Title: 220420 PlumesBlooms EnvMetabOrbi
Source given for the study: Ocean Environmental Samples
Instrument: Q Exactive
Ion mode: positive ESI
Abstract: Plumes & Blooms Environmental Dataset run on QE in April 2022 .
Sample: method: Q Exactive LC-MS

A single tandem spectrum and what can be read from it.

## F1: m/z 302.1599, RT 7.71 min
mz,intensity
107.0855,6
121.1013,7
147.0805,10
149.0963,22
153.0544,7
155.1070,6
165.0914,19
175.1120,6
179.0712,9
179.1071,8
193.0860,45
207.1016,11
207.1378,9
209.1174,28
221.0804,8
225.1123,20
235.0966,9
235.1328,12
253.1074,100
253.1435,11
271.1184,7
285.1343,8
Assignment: Likely formula C14H20O6 ([M+NH4]+, ion C14H24NO6+).
Peak formulas, by exact mass: 285.1343 C14H21O6+; 271.1184 C13H19O6+; 253.1074 C13H17O5+; 235.0966 C13H15O4+; 225.1123 C12H17O4+; 221.0804 C12H13O4+; 209.1174 C12H17O3+; 207.1378 C13H19O2+; 207.1016 C12H15O3+; 193.0860 C11H13O3+; 179.1071 C11H15O2+; 175.1120 C12H15O+; 165.0914 C10H13O2+; 155.1070 C9H15O2+; 153.0544 C8H9O3+; 149.0963 C10H13O+; 147.0805 C10H11O+; 121.1013 C9H13+; 107.0855 C8H11+
